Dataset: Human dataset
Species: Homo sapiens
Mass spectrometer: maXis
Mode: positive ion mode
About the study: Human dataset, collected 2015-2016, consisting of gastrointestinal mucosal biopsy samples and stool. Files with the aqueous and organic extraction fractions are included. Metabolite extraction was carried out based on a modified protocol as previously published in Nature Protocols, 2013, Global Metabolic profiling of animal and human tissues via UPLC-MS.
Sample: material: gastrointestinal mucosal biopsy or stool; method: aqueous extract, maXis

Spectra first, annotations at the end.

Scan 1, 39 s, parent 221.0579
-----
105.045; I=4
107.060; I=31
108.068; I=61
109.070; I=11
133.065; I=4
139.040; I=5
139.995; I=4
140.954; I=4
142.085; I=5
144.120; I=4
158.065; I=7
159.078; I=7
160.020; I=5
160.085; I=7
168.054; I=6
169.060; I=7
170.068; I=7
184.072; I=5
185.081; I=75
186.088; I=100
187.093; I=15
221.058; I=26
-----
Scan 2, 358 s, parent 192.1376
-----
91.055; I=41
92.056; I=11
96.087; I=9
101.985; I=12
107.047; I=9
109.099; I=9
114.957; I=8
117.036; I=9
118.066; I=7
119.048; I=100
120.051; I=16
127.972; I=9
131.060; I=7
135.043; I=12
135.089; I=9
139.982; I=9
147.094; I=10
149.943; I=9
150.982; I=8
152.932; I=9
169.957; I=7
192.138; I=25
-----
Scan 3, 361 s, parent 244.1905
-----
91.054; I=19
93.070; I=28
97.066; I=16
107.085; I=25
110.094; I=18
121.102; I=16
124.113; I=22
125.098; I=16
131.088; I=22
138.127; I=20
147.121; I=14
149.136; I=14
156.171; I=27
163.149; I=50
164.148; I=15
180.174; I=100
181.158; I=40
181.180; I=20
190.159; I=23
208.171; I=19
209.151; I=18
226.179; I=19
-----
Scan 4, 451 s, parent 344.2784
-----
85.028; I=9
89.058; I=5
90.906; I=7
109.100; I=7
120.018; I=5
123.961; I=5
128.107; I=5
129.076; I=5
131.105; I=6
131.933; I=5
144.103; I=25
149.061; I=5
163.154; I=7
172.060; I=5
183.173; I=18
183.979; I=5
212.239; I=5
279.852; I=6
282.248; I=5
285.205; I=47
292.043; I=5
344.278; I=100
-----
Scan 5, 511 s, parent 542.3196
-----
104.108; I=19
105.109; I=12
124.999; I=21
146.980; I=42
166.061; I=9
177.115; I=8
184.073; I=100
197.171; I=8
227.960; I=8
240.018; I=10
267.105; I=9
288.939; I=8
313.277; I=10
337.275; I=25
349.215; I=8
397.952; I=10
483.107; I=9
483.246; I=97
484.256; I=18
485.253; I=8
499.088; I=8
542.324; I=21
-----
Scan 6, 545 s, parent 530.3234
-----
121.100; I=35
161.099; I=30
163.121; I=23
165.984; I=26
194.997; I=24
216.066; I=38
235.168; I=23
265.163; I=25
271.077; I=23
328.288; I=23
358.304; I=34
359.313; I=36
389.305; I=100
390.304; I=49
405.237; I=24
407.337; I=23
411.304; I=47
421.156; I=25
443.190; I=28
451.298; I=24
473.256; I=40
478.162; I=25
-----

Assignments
1 (221.0579): Ion C10H10ClN4+, likely [M+H]+ of C10H9ClN4; structure open. (p = 0.92).
Peaks:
  m/z 105.045 C6H5N2+
  m/z 107.060 C6H7N2+
  m/z 185.081 C10H9N4+ (HCl lost)
  m/z 221.058 precursor
Ranked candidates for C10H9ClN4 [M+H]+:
  4-N-(6-chloropyridazin-3-yl)benzene-1,4-diamine, Nc1ccc(Nc2ccc(Cl)nn2)cc1, p=28%
  4-N-(5-chloropyrimidin-2-yl)benzene-1,4-diamine, Nc1ccc(Nc2ncc(Cl)cn2)cc1, p=4%
  Nc1ccc(Nc2nccc(Cl)n2)cc1 (in silico), p=3%
  other, p=65%
2 (192.1376): Composition C12H18NO+; not identified further. Class: Benzene and substituted derivatives.
Peaks:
  m/z 91.055 C7H7+
  m/z 119.048 C8H7O+ (C4H11N lost)
  m/z 192.138 precursor
3 (244.1905): Ion C13H26NO3+, likely [M+H]+ of C13H25NO3; structure open. (p = 0.98).
Peaks:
  m/z 91.054 C7H7+
  m/z 93.070 C7H9+
  m/z 97.066 C6H9O+
  m/z 107.085 C8H11+
  m/z 121.102 C9H13+
  m/z 124.113 C8H14N+
  m/z 138.127 C9H16N+
  m/z 163.149 C12H19+ (CH7NO3 lost)
  m/z 180.174 C12H22N+ (CH2O2 + H2O lost)
  m/z 181.158 C12H21O+ (CH5NO2 lost)
  m/z 190.159 C13H20N+ (3 H2O lost)
  m/z 226.179 C13H24NO2+ (H2O lost)
Ranked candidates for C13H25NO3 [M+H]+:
  13-amino-13-oxotridecanoic acid, NC(=O)CCCCCCCCCCCC(=O)O (in silico), p=10%
  13-amino-8-oxotridecanoic acid, NCCCCCC(=O)CCCCCCC(=O)O, p=3%
  other, p=87%
4 (344.2784): Composition C19H38NO4+; not identified further. Class: Fatty Acyls.
Peaks:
  m/z 85.028 C4H5O2+
  m/z 109.100 C8H13+
  m/z 128.107 C7H14NO+
  m/z 131.105 C7H15O2+
  m/z 144.103 C7H14NO2+
  m/z 183.173 C12H23O+
  m/z 285.205 C16H29O4+ (C3H9N lost)
  m/z 344.278 precursor
5 (542.3196): Composition C26H50NNaO7P+; not identified further. Another ion of the same compound would help confirm this. (p = 0.98).
Peaks:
  m/z 104.108 C5H14NO+
  m/z 349.215 C17H34O5P+
  m/z 483.246 C23H41NaO7P+ (C3H9N lost)
  m/z 542.324 precursor
6 (530.3234): Fragments are those of a lysophosphatidylethanolamine. Mass fits LPE 22:4, C27H48NO7P, as [M+H]+.
Peaks:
  m/z 121.100 C9H13+
  m/z 216.066 C12H10NO3+
  m/z 235.168 C15H23O2+
  m/z 359.313 C21H43O4+
  m/z 389.305 C25H41O3+
  m/z 405.237 C20H38O6P+
  m/z 411.304 C24H44O3P+
  m/z 451.298 C26H44O4P+ (CH5NO3 lost)
